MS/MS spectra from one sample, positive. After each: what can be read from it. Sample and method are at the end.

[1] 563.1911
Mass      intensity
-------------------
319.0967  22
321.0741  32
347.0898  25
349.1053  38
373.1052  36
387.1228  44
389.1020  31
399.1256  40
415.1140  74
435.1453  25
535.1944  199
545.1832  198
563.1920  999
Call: Fragments: 535.1944 C30H31O9+, 389.1020 C23H17O6+, 387.1228 C24H19O5+, 373.1052 C23H17O5+, 349.1053 C21H17O5+, 321.0741 C19H13O5+. The ion is C31H31O10+. Estimated probability 0.97. It comes off at 8.5 min.
Structure candidates for C31H30O10 [M+H]+, most likely first: 0.16 Moromycin B, CC1OC2OC3C(C)OC(c4ccc5c(c4O)C(=O)c4ccc6c(c4C5=O)C(=O)CC(C)(O)C6)CC3OC2CC1=O; 0.11 Grincamycin L, CC1OC(OC2CCC(c3ccc4c(c3O)C(=O)c3cc5c(c(O)c3C4=O)CC(C)(O)CC5=O)OC2C)C=CC1=O; 0.73 none of these

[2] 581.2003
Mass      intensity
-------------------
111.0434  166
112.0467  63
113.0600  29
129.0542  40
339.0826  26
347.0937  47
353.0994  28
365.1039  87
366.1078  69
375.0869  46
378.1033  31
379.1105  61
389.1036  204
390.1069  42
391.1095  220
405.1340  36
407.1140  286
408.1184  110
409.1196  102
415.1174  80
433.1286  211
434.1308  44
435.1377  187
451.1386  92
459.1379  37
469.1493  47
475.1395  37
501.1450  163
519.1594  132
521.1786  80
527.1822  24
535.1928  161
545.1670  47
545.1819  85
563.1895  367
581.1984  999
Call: Not annotated. It comes off at 8.5 min.

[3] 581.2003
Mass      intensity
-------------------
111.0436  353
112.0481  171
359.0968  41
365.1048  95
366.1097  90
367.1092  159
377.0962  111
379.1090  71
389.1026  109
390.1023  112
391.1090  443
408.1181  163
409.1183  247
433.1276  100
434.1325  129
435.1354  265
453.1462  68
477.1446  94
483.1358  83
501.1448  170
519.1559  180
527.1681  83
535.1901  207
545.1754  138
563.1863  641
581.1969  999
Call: Fragment formulas: 563.1863 C26H22F3N10O2+, 111.0436 C6H7O2+. C26H24F3N10O3+ fits the precursor and fragments; [M+H]+ of C26H23F3N10O3. Structure not assigned. It comes off at 8.6 min.

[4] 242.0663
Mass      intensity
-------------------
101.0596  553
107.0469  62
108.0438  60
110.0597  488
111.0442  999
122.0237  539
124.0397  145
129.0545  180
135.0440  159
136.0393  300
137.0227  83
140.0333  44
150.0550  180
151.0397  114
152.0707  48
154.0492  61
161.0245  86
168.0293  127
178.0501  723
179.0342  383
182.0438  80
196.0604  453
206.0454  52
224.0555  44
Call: Main product ions: 178.0501 C9H8NO3+, 111.0442 C6H7O2+, 101.0596 C5H9O2+. Ion C10H12NO6+, likely [M+H]+ of C10H11NO6; structure open. Estimated probability 0.82. It comes off at 8.6 min.

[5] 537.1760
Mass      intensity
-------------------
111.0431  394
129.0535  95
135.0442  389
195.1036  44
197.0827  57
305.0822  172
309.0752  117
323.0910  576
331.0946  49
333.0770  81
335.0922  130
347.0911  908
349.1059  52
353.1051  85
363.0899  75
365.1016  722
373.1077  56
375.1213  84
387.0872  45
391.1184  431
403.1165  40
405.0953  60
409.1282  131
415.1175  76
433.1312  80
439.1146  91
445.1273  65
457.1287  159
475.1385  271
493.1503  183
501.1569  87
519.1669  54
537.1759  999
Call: Fragment formulas: 391.1184 C23H19O6+, 365.1016 C21H17O6+, 347.0911 C21H15O5+, 323.0910 C19H15O5+, 135.0442 C8H7O2+, 111.0431 C6H7O2+. The ion is C29H29O10+. Estimated probability 1.00. It comes off at 8.8 min.

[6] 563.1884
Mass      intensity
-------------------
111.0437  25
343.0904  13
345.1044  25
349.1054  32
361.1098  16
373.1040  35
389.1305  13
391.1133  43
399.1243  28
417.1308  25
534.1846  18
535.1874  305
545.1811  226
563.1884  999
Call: Not annotated. It comes off at 8.8 min.

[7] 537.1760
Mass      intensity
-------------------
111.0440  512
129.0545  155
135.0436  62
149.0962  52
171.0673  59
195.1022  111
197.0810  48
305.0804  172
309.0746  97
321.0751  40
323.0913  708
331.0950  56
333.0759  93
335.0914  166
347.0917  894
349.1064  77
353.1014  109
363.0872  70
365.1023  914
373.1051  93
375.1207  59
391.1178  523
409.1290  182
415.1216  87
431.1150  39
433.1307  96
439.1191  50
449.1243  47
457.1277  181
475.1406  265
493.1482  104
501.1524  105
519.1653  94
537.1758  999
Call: Main product ions: 365.1023 C21H17O6+, 347.0917 C21H15O5+. The ion is C29H29O10+. Estimated probability 1.00. It comes off at 8.8 min.

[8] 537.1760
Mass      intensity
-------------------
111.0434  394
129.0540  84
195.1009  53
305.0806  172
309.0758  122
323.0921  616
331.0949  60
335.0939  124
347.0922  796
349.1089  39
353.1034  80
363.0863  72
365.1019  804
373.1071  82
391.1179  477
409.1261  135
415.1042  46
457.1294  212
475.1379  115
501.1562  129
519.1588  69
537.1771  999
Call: Main product ions: 457.1294 C27H21O7+, 391.1179 C23H19O6+, 365.1019 C21H17O6+, 347.0922 C21H15O5+, 323.0921 C19H15O5+, 111.0434 C6H7O2+. The ion is C29H29O10+. Estimated probability 1.00. It comes off at 8.9 min.

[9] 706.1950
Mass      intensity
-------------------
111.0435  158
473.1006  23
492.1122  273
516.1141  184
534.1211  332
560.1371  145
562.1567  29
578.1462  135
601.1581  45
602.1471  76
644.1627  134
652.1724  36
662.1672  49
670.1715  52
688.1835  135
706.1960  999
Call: Main product ions: 688.1835 C26H29F3N7O12+, 670.1715 C26H27F3N7O11+, 644.1627 C25H28F2N5O13+, 111.0435 C6H7O2+. Formula C26H30F3N7O13 ([M+H]+), rings plus double bonds: 14. No structure assigned. It comes off at 8.9 min.

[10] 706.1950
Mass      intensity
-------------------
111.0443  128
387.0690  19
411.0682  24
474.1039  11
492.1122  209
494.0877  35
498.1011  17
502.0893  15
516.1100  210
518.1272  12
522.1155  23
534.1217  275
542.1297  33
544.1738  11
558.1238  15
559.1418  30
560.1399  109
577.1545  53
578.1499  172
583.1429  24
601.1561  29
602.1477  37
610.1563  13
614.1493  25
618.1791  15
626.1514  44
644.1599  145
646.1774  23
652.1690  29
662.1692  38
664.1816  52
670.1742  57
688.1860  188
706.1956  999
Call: Fragments: 688.1860 C30H33F3NO14+, 670.1742 C30H31F3NO13+, 644.1599 C28H29F3NO13+, 516.1100 C22H21F3NO10+. Level 4: C30H35F3NO15+. It comes off at 8.9 min.

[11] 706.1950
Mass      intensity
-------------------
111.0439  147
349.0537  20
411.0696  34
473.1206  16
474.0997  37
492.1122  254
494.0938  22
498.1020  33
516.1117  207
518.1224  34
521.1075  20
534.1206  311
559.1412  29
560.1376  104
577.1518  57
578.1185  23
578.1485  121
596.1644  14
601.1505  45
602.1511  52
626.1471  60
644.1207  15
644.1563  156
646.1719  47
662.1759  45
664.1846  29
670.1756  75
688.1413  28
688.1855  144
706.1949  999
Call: Fragments: 644.1563 C28H29F3NO13+, 534.1206 C22H23F3NO11+, 516.1117 C22H21F3NO10+, 111.0439 C6H7O2+. Precursor ion composition C30H35F3NO15+; no structure assigned. It comes off at 9.0 min.

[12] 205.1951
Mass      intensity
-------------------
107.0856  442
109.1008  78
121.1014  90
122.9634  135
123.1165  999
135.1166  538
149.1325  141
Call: The ion is C15H25+. Estimated probability 1.00. It comes off at 9.1 min.

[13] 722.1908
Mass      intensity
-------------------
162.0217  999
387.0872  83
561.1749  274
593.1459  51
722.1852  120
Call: Unassigned. It comes off at 9.3 min.

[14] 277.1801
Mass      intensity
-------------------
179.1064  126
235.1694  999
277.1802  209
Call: Assigned ions: 235.1694 C15H23O2+, 179.1064 C11H15O2+. The ion is C17H25O3+. Estimated probability 0.99. It comes off at 9.5 min.

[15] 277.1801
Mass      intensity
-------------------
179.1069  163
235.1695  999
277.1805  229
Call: Main product ions: 235.1695 C15H23O2+, 179.1069 C11H15O2+. The ion is C17H25O3+. Estimated probability 0.99. It comes off at 9.6 min.

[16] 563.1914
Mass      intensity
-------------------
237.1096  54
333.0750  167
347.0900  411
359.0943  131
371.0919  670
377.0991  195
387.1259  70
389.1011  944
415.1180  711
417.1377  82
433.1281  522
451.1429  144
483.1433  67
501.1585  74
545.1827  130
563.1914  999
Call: Peaks explained: 433.1281 C25H21O7+, 415.1180 C25H19O6+, 389.1011 C23H17O6+, 371.0919 C23H15O5+, 347.0900 C21H15O5+, 333.0750 C20H13O5+. The ion is C31H31O10+. Estimated probability 0.95. It comes off at 9.8 min.

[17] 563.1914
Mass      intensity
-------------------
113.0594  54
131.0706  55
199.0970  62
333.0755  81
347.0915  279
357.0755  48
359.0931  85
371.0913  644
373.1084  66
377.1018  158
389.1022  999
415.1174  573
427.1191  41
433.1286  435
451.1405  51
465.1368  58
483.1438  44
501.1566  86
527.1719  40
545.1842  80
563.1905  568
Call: Assigned ions: 433.1286 C25H21O7+, 415.1174 C25H19O6+, 389.1022 C23H17O6+, 377.1018 C22H17O6+, 371.0913 C23H15O5+, 347.0915 C21H15O5+. The ion is C31H31O10+. Estimated probability 0.95. It comes off at 9.8 min.

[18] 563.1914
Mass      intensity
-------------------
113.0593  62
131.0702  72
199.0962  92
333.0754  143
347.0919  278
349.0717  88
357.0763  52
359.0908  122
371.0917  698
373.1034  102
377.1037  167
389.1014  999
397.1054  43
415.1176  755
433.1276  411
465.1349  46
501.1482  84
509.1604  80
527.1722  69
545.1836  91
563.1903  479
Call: Main product ions: 433.1276 C25H21O7+, 415.1176 C25H19O6+, 389.1014 C23H17O6+, 371.0917 C23H15O5+, 347.0919 C21H15O5+, 333.0754 C20H13O5+. The ion is C31H31O10+. Estimated probability 0.95. It comes off at 9.8 min.

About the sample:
Organism or sample type: Streptomyces sp. MBT84
Mass spectrometer: Shimadzu 9030 QTOF mass spectrometer
Preparation in this study: Agar extracted with ethyl acetate, dissolved in MeOH; Shimadzu Nexera UPLC with HSS C18 column, 0.1% formic acid water/acetonitrile gradient, Shimadzu 9030 QTOF, ESI positive, data-dependent MS/MS.
Dose: 100 µM
Medium: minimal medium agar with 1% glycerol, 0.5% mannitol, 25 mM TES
Treatment: catechol
Time: 5 days
Material: agar culture extract
Project: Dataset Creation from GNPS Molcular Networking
